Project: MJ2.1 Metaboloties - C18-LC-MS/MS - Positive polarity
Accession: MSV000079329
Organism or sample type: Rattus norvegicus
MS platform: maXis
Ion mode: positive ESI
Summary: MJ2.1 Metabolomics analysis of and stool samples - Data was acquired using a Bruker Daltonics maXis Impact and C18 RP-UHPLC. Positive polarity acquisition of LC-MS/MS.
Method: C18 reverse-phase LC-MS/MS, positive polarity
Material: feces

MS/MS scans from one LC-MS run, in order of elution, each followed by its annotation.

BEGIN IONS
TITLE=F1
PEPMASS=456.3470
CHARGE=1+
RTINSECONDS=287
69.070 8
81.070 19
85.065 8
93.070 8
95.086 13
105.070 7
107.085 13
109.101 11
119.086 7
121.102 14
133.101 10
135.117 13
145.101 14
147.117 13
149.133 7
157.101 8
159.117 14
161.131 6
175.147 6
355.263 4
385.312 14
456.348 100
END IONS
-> Ion formula C29H46NO3+; adduct and structure open. Estimated probability 0.93.
Peaks: m/z 456.348 C29H46NO3+ precursor | m/z 385.312 C26H41O2+ (C3H5NO lost) | m/z 355.263 C24H35O2+ | m/z 175.147 C13H19+ | m/z 159.117 C12H15+ | m/z 157.101 C12H13+ | m/z 149.133 C11H17+ | m/z 147.117 C11H15+ | m/z 145.101 C11H13+ | m/z 135.117 C10H15+ | m/z 133.101 C10H13+ | m/z 121.102 C9H13+ | m/z 119.086 C9H11+ | m/z 109.101 C8H13+ | m/z 107.085 C8H11+ | m/z 105.070 C8H9+ | m/z 95.086 C7H11+ | m/z 93.070 C7H9+ | m/z 85.065 C5H9O+ | m/z 81.070 C6H9+ | m/z 69.070 C5H9+

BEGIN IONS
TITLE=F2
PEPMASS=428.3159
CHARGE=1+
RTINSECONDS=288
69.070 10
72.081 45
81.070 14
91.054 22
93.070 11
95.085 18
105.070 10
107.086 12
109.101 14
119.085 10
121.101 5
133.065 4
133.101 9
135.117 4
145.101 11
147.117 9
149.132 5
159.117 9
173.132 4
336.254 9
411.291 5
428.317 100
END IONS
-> Ion formula C27H42NO3+; adduct and structure open. Estimated probability 1.00.
Peaks: m/z 428.317 C27H42NO3+ precursor | m/z 411.291 C27H39O3+ (NH3 lost) | m/z 336.254 C20H34NO3+ (C7H8 lost) | m/z 173.132 C13H17+ | m/z 159.117 C12H15+ | m/z 149.132 C11H17+ | m/z 147.117 C11H15+ | m/z 145.101 C11H13+ | m/z 135.117 C10H15+ | m/z 133.101 C10H13+ | m/z 133.065 C9H9O+ | m/z 121.101 C9H13+ | m/z 119.085 C9H11+ | m/z 109.101 C8H13+ | m/z 107.086 C8H11+ | m/z 105.070 C8H9+ | m/z 95.085 C7H11+ | m/z 93.070 C7H9+ | m/z 91.054 C7H7+ | m/z 81.070 C6H9+ | m/z 72.081 C4H10N+ | m/z 69.070 C5H9+

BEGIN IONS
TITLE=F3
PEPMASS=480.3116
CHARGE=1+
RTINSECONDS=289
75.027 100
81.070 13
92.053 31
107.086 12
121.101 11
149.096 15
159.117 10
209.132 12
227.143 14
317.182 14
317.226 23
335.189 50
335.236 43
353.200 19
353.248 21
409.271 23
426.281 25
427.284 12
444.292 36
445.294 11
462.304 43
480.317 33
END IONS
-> Likely formula C27H45NO4S ([M+H]+, ion C27H46NO4S+). Likely class: Steroids and steroid derivatives. Estimated probability 0.93.
Peaks: m/z 480.317 C27H46NO4S+ precursor | m/z 462.304 C27H44NO3S+ (H2O lost) | m/z 444.292 C27H42NO2S+ (2 H2O lost) | m/z 353.248 C24H33O2+ | m/z 353.200 C19H31NO3S+• | m/z 335.236 C24H31O+ | m/z 317.226 C24H29+ | m/z 317.182 C19H27NOS+• | m/z 227.143 C16H19O+ | m/z 209.132 C16H17+ | m/z 159.117 C12H15+ | m/z 149.096 C10H13O+ | m/z 121.101 C9H13+ | m/z 107.086 C8H11+ | m/z 92.053 C3H10NS+ | m/z 81.070 C6H9+ | m/z 75.027 C3H7S+
Candidates for C27H45NO4S [M+H]+, with the chance of each: CSCCNC(=O)CCC(C)C1CCC2C3C(O)CC4CC(O)CCC4(C)C3CC(=O)C12C (in silico): 0.22 | not listed: 0.78

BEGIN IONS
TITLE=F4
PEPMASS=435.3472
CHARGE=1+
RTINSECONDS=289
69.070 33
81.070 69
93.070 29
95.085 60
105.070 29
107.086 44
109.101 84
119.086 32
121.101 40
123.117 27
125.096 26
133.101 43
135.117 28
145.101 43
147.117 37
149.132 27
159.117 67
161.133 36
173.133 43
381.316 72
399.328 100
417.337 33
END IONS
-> Ion formula C27H47O4+; adduct and structure open. Likely class: Steroids and steroid derivatives. Estimated probability 1.00.
Peaks: m/z 417.337 C27H45O3+ (H2O lost) | m/z 399.328 C27H43O2+ (2 H2O lost) | m/z 381.316 C27H41O+ (3 H2O lost) | m/z 173.133 C13H17+ | m/z 161.133 C12H17+ | m/z 159.117 C12H15+ | m/z 149.132 C11H17+ | m/z 147.117 C11H15+ | m/z 145.101 C11H13+ | m/z 135.117 C10H15+ | m/z 133.101 C10H13+ | m/z 125.096 C8H13O+ | m/z 123.117 C9H15+ | m/z 121.101 C9H13+ | m/z 119.086 C9H11+ | m/z 109.101 C8H13+ | m/z 107.086 C8H11+ | m/z 105.070 C8H9+ | m/z 95.085 C7H11+ | m/z 93.070 C7H9+ | m/z 81.070 C6H9+ | m/z 69.070 C5H9+

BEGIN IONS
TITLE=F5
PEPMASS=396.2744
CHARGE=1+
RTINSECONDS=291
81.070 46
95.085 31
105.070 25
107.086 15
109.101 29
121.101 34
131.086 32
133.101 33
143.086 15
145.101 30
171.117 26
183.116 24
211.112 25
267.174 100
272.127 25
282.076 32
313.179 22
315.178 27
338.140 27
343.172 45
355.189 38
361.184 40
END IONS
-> Likely formula C22H34O5 ([M+NH4]+, ion C22H38NO5+). Estimated probability 0.90.
Peaks: m/z 267.174 C19H23O+ | m/z 211.112 C15H15O+ | m/z 183.116 C14H15+ | m/z 171.117 C13H15+ | m/z 145.101 C11H13+ | m/z 143.086 C11H11+ | m/z 133.101 C10H13+ | m/z 131.086 C10H11+ | m/z 121.101 C9H13+ | m/z 109.101 C8H13+ | m/z 107.086 C8H11+ | m/z 105.070 C8H9+ | m/z 95.085 C7H11+ | m/z 81.070 C6H9+

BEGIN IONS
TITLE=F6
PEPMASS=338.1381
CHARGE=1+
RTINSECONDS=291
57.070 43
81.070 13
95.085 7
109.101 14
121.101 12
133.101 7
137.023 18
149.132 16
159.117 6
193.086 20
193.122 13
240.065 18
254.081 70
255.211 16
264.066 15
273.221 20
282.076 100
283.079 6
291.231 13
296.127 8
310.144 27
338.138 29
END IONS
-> Ion formula C20H20NO4+; adduct and structure open. Estimated probability 0.92.
Peaks: m/z 338.138 C20H20NO4+ precursor | m/z 310.144 C19H20NO3+ (CO lost) | m/z 296.127 C18H18NO3+ (C2H2O lost) | m/z 282.076 C16H12NO4+ (C4H8 lost) | m/z 264.066 C16H10NO3+ (C4H10O lost) | m/z 254.081 C15H12NO3+ (C5H8O lost) | m/z 240.065 C14H10NO3+ (C6H10O lost) | m/z 193.086 C11H13O3+ | m/z 159.117 C12H15+ | m/z 137.023 C7H5O3+ | m/z 133.101 C10H13+ | m/z 121.101 C9H13+ | m/z 109.101 C8H13+ | m/z 95.085 C7H11+ | m/z 81.070 C6H9+ | m/z 57.070 C4H9+

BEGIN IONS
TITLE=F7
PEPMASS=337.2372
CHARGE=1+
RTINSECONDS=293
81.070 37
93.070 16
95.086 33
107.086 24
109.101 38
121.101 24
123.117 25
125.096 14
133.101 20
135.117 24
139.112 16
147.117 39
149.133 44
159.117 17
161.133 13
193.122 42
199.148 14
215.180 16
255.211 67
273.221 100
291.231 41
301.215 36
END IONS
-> Ion formula C20H33O4+; adduct and structure open. Estimated probability 1.00.
Peaks: m/z 301.215 C20H29O2+ (2 H2O lost) | m/z 291.231 C19H31O2+ (CH2O2 lost) | m/z 273.221 C19H29O+ (CH2O2 + H2O lost) | m/z 255.211 C19H27+ (CH6O4 lost) | m/z 215.180 C16H23+ | m/z 193.122 C12H17O2+ | m/z 161.133 C12H17+ | m/z 159.117 C12H15+ | m/z 149.133 C11H17+ | m/z 147.117 C11H15+ | m/z 139.112 C9H15O+ | m/z 135.117 C10H15+ | m/z 133.101 C10H13+ | m/z 125.096 C8H13O+ | m/z 123.117 C9H15+ | m/z 121.101 C9H13+ | m/z 109.101 C8H13+ | m/z 107.086 C8H11+ | m/z 95.086 C7H11+ | m/z 93.070 C7H9+ | m/z 81.070 C6H9+

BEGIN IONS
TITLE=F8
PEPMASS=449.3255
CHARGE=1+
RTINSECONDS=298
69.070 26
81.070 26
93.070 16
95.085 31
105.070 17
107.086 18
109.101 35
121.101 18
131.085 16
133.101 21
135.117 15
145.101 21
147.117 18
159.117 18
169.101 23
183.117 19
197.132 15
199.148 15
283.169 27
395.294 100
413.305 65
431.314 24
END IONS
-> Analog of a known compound (CC(CCC(=O)O)C1CCC2C3C(=O)C(O)C4CC(O)CCC4(C)C3CCC12C); mass difference +42.0470, +C3H6. (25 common, 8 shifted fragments) Formula C27H44O5, [M+H]+. Treat the relationship as a lead only.
Peaks: m/z 431.314 C27H43O4+ (H2O lost) | m/z 413.305 C27H41O3+ (2 H2O lost) | m/z 395.294 C27H39O2+ (3 H2O lost) | m/z 199.148 C15H19+ | m/z 197.132 C15H17+ | m/z 183.117 C14H15+ | m/z 169.101 C13H13+ | m/z 159.117 C12H15+ | m/z 147.117 C11H15+ | m/z 145.101 C11H13+ | m/z 135.117 C10H15+ | m/z 133.101 C10H13+ | m/z 131.085 C10H11+ | m/z 121.101 C9H13+ | m/z 109.101 C8H13+ | m/z 107.086 C8H11+ | m/z 105.070 C8H9+ | m/z 95.085 C7H11+ | m/z 93.070 C7H9+ | m/z 81.070 C6H9+

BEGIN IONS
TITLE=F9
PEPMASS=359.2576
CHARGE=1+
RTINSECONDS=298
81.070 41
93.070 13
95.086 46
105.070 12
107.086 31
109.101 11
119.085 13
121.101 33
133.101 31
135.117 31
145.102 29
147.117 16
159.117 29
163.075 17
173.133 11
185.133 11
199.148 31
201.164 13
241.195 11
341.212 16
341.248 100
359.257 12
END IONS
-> Level 3: related to the [M+H-2H2O]+ ion of Muricholic acid, CC(CCC(=O)O)C1CCC2C3C(O)C(O)C4CC(O)CCC4(C)C3CCC12C, with -CH2 (-14.0157 Da). (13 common, 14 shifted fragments) That gives C23H35O3+. The scaffold is a hypothesis.
Peaks: m/z 359.257 C23H35O3+ precursor | m/z 341.248 C23H33O2+ (H2O lost) | m/z 241.195 C18H25+ | m/z 201.164 C15H21+ | m/z 199.148 C15H19+ | m/z 185.133 C14H17+ | m/z 173.133 C13H17+ | m/z 159.117 C12H15+ | m/z 147.117 C11H15+ | m/z 145.102 C11H13+ | m/z 135.117 C10H15+ | m/z 133.101 C10H13+ | m/z 121.101 C9H13+ | m/z 119.085 C9H11+ | m/z 109.101 C8H13+ | m/z 107.086 C8H11+ | m/z 105.070 C8H9+ | m/z 95.086 C7H11+ | m/z 93.070 C7H9+ | m/z 81.070 C6H9+

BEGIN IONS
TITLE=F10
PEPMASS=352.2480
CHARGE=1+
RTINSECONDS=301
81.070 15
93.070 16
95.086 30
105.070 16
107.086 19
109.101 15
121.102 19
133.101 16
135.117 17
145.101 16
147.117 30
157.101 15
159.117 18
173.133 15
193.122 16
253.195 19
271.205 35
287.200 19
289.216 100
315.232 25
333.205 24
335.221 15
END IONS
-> Likely formula C20H30O4 ([M+NH4]+, ion C20H34NO4+). Estimated probability 0.95.
Peaks: m/z 335.221 C20H31O4+ (NH3 lost) | m/z 289.216 C19H29O2+ (CH5NO2 lost) | m/z 287.200 C19H27O2+ (CH7NO2 lost) | m/z 271.205 C19H27O+ (CH7NO3 lost) | m/z 253.195 C19H25+ (CH9NO4 lost) | m/z 193.122 C12H17O2+ | m/z 173.133 C13H17+ | m/z 159.117 C12H15+ | m/z 157.101 C12H13+ | m/z 147.117 C11H15+ | m/z 145.101 C11H13+ | m/z 135.117 C10H15+ | m/z 133.101 C10H13+ | m/z 121.102 C9H13+ | m/z 109.101 C8H13+ | m/z 107.086 C8H11+ | m/z 105.070 C8H9+ | m/z 95.086 C7H11+ | m/z 93.070 C7H9+ | m/z 81.070 C6H9+

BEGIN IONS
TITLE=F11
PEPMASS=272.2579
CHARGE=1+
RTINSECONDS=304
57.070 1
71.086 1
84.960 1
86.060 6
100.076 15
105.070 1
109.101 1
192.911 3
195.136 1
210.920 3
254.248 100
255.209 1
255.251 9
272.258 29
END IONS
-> Likely formula C16H33NO2 ([M+H]+, ion C16H34NO2+). Estimated probability 0.81.
Peaks: m/z 272.258 C16H34NO2+ precursor | m/z 254.248 C16H32NO+ (H2O lost) | m/z 100.076 C5H10NO+ | m/z 86.060 C4H8NO+
Candidates for C16H33NO2 [M+H]+, with the chance of each: CCCCCCCCCCCCN1CCOC(O)C1 (in silico): 0.11 | not listed: 0.89

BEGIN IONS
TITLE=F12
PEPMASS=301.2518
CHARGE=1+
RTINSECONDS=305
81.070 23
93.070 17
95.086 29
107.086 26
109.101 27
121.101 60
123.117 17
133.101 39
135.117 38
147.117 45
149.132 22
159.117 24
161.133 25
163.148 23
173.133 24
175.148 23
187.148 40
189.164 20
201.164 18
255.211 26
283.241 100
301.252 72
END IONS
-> Ion formula C21H33O+; adduct and structure open. Likely class: Steroids and steroid derivatives. Estimated probability 1.00.
Peaks: m/z 301.252 C21H33O+ precursor | m/z 283.241 C21H31+ (H2O lost) | m/z 255.211 C19H27+ (C2H6O lost) | m/z 201.164 C15H21+ | m/z 189.164 C14H21+ | m/z 187.148 C14H19+ | m/z 175.148 C13H19+ | m/z 173.133 C13H17+ | m/z 163.148 C12H19+ | m/z 161.133 C12H17+ | m/z 159.117 C12H15+ | m/z 149.132 C11H17+ | m/z 147.117 C11H15+ | m/z 135.117 C10H15+ | m/z 133.101 C10H13+ | m/z 123.117 C9H15+ | m/z 121.101 C9H13+ | m/z 109.101 C8H13+ | m/z 107.086 C8H11+ | m/z 95.086 C7H11+ | m/z 93.070 C7H9+ | m/z 81.070 C6H9+

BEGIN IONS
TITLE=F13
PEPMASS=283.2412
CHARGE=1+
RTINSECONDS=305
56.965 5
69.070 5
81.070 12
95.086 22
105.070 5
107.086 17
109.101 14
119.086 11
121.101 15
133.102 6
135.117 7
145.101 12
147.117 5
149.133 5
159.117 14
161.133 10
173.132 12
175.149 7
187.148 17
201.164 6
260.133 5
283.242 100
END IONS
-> Ion formula C21H31+; adduct and structure open. Estimated probability 1.00.
Peaks: m/z 283.242 C21H31+ precursor | m/z 201.164 C15H21+ (C6H10 lost) | m/z 187.148 C14H19+ (C7H12 lost) | m/z 175.149 C13H19+ | m/z 173.132 C13H17+ | m/z 161.133 C12H17+ | m/z 159.117 C12H15+ | m/z 149.133 C11H17+ | m/z 147.117 C11H15+ | m/z 145.101 C11H13+ | m/z 135.117 C10H15+ | m/z 133.102 C10H13+ | m/z 121.101 C9H13+ | m/z 119.086 C9H11+ | m/z 109.101 C8H13+ | m/z 107.086 C8H11+ | m/z 105.070 C8H9+ | m/z 95.086 C7H11+ | m/z 81.070 C6H9+ | m/z 69.070 C5H9+
Candidates for C21H34O2 [M+H-2H2O]+, with the chance of each: C=CC1CCC2C3C(O)CC4CC(O)CCC4(C)C3CCC12C: 0.13 | C=CC1CCC2C3CCC4CC(O)CCC4(C)C3CC(O)C12C: 0.08 | 3alpha-hydroxy-5alpha-pregnan-20-one, CC(=O)C1CCC2C3CCC4CC(O)CCC4(C)C3CCC12C: 0.03 | not listed: 0.76

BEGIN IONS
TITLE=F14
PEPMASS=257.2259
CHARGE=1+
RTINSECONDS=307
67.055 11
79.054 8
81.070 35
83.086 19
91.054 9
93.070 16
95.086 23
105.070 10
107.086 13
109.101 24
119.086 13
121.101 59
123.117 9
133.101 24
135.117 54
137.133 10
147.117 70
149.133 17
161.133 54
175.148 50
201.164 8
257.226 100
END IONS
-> Ion formula C19H29+; adduct and structure open. Likely class: Steroids and steroid derivatives. Estimated probability 1.00.
Peaks: m/z 257.226 C19H29+ precursor | m/z 201.164 C15H21+ (C4H8 lost) | m/z 175.148 C13H19+ (C6H10 lost) | m/z 161.133 C12H17+ (C7H12 lost) | m/z 149.133 C11H17+ | m/z 147.117 C11H15+ | m/z 137.133 C10H17+ | m/z 135.117 C10H15+ | m/z 133.101 C10H13+ | m/z 123.117 C9H15+ | m/z 121.101 C9H13+ | m/z 119.086 C9H11+ | m/z 109.101 C8H13+ | m/z 107.086 C8H11+ | m/z 105.070 C8H9+ | m/z 95.086 C7H11+ | m/z 93.070 C7H9+ | m/z 91.054 C7H7+ | m/z 83.086 C6H11+ | m/z 81.070 C6H9+ | m/z 79.054 C6H7+ | m/z 67.055 C5H7+
Candidates, with the chance of each: Androstane-3,17-diol, CC12CCC3C(CCC4CC(O)CCC43C)C1CCC2O as [M+H-2H2O]+: 0.17 | CC12CCCC1C1CC=C3CC(O)CCC3(C)C1CC2 as [M+H-H2O]+: 0.09 | CC12CCCC=C1CCC1C2CCC2(C)C(O)CCC12 as [M+H-H2O]+: 0.09 | not listed: 0.65

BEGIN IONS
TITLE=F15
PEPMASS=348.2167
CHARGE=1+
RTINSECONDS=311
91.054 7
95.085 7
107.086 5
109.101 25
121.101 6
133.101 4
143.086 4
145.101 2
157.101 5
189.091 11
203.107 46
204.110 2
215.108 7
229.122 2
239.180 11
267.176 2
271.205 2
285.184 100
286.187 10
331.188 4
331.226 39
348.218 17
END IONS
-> Likely formula C20H26O4 ([M+NH4]+, ion C20H30NO4+). Likely class: Prenol lipids. Estimated probability 0.96.
Peaks: m/z 348.218 C20H30NO4+ precursor | m/z 285.184 C19H25O2+ (CH5NO2 lost) | m/z 239.180 C18H23+ | m/z 215.108 C14H15O2+ | m/z 203.107 C13H15O2+ | m/z 189.091 C12H13O2+ | m/z 157.101 C12H13+ | m/z 121.101 C9H13+ | m/z 109.101 C8H13+ | m/z 107.086 C8H11+ | m/z 95.085 C7H11+ | m/z 91.054 C7H7+
Candidates for C20H26O4 [M+NH4]+, with the chance of each: CC(C(=O)O)c1ccc2c(c1)CCC1C(C)(C(=O)O)CCCC21C: 0.36 | not listed: 0.64

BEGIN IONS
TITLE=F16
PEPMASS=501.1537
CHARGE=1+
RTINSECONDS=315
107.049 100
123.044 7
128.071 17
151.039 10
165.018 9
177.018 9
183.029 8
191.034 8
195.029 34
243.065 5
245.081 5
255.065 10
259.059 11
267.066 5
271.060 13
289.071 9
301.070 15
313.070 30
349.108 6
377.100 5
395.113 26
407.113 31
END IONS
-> Likely formula C29H24O8 ([M+H]+, ion C29H25O8+). Likely class: Diarylheptanoids. Estimated probability 0.97.
Peaks: m/z 407.113 C23H19O7+ (C6H6O lost) | m/z 395.113 C22H19O7+ | m/z 377.100 C22H17O6+ | m/z 349.108 C21H17O5+ | m/z 313.070 C17H13O6+ | m/z 301.070 C16H13O6+ | m/z 289.071 C15H13O6+ | m/z 271.060 C15H11O5+ | m/z 267.066 C16H11O4+ | m/z 259.059 C14H11O5+ | m/z 255.065 C15H11O4+ | m/z 245.081 C14H13O4+ | m/z 243.065 C14H11O4+ | m/z 195.029 C9H7O5+ | m/z 191.034 C10H7O4+ | m/z 183.029 C8H7O5+ | m/z 177.018 C9H5O4+ | m/z 165.018 C8H5O4+ | m/z 151.039 C8H7O3+ | m/z 123.044 C7H7O2+ | m/z 107.049 C7H7O+
Candidates for C29H24O8 [M+H]+, with the chance of each: gericudranin D, O=C1c2c(O)c(Cc3ccc(O)cc3)c(O)c(Cc3ccc(O)cc3)c2OC(c2ccc(O)cc2)C1O: 0.13 | not listed: 0.87

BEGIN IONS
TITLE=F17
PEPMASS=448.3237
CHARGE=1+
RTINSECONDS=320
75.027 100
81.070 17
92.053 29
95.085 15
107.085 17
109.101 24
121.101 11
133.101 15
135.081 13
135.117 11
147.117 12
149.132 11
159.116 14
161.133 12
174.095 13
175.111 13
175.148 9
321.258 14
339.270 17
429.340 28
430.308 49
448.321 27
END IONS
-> Ion formula C27H46NO2S+; adduct and structure open. This ion alone may not settle the call. Estimated probability 0.97.
Peaks: m/z 448.321 C27H46NO2S+ precursor | m/z 321.258 C24H33+ | m/z 175.148 C13H19+ | m/z 175.111 C12H15O+ | m/z 174.095 C8H16NOS+ | m/z 161.133 C12H17+ | m/z 159.116 C12H15+ | m/z 149.132 C11H17+ | m/z 147.117 C11H15+ | m/z 135.117 C10H15+ | m/z 135.081 C9H11O+ | m/z 133.101 C10H13+ | m/z 121.101 C9H13+ | m/z 109.101 C8H13+ | m/z 107.085 C8H11+ | m/z 95.085 C7H11+ | m/z 92.053 C3H10NS+ | m/z 81.070 C6H9+ | m/z 75.027 C3H7S+

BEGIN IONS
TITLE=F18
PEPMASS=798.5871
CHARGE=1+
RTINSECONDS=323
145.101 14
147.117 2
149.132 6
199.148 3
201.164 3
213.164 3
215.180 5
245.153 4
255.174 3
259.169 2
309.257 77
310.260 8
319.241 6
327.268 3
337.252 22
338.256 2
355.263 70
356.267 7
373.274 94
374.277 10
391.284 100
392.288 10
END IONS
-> Ion formula C48H80NO8+; adduct and structure open. This ion alone may not settle the call. Estimated probability 0.92.
Peaks: m/z 391.284 C24H39O4+ | m/z 373.274 C24H37O3+ | m/z 355.263 C24H35O2+ | m/z 337.252 C24H33O+ | m/z 319.241 C24H31+ | m/z 309.257 C23H33+ | m/z 215.180 C16H23+ | m/z 149.132 C11H17+ | m/z 145.101 C11H13+

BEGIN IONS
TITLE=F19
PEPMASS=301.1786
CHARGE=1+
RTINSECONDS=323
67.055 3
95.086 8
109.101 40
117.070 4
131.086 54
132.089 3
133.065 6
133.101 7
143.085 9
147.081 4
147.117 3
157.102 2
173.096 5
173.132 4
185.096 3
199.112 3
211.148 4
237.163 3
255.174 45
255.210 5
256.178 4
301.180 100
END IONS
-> Likely formula C19H24O3 ([M+H]+, ion C19H25O3+). Likely class: Prenol lipids. Estimated probability 0.98.
Peaks: m/z 301.180 C19H25O3+ precursor | m/z 255.174 C18H23O+ (CH2O2 lost) | m/z 237.163 C18H21+ (CH2O2 + H2O lost) | m/z 211.148 C16H19+ (C3H6O3 lost) | m/z 199.112 C14H15O+ | m/z 185.096 C13H13O+ | m/z 173.132 C13H17+ | m/z 173.096 C12H13O+ | m/z 157.102 C12H13+ | m/z 147.117 C11H15+ | m/z 147.081 C10H11O+ | m/z 143.085 C11H11+ | m/z 133.101 C10H13+ | m/z 133.065 C9H9O+ | m/z 131.086 C10H11+ | m/z 117.070 C9H9+ | m/z 109.101 C8H13+ | m/z 95.086 C7H11+ | m/z 67.055 C5H7+
Candidates for C19H24O3 [M+H]+, with the chance of each: Angustanoic acid G, CC(=O)c1ccc2c(c1)CCC1C(C)(C(=O)O)CCCC21C: 0.49 | not listed: 0.51

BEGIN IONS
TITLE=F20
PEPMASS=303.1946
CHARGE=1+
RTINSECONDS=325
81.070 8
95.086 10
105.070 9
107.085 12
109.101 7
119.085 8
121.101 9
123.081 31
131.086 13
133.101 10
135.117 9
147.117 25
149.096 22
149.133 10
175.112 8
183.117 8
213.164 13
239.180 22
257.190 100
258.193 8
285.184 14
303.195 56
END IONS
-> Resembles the [M+H-H2O]+ spectrum of 7-hydroxy-1,4a-dimethyl-9-oxo-7-propan-2-yl-2,3,4,4b,5,6,10,10a-octahydrophenanthrene-1-carboxylic acid (CC(C)C1(O)C=C2C(=O)CC3C(C)(C(=O)O)CCCC3(C)C2CC1, m/z 317.2111); the precursor differs by -CH2. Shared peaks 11, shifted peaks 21. Ion formula C19H27O3+. The formula is firmer than the structure.
Peaks: m/z 303.195 C19H27O3+ precursor | m/z 285.184 C19H25O2+ (H2O lost) | m/z 257.190 C18H25O+ (CH2O2 lost) | m/z 239.180 C18H23+ (CH2O2 + H2O lost) | m/z 213.164 C16H21+ (C3H6O3 lost) | m/z 183.117 C14H15+ | m/z 175.112 C12H15O+ | m/z 149.096 C10H13O+ | m/z 147.117 C11H15+ | m/z 135.117 C10H15+ | m/z 133.101 C10H13+ | m/z 131.086 C10H11+ | m/z 121.101 C9H13+ | m/z 119.085 C9H11+ | m/z 109.101 C8H13+ | m/z 107.085 C8H11+ | m/z 105.070 C8H9+ | m/z 95.086 C7H11+ | m/z 81.070 C6H9+
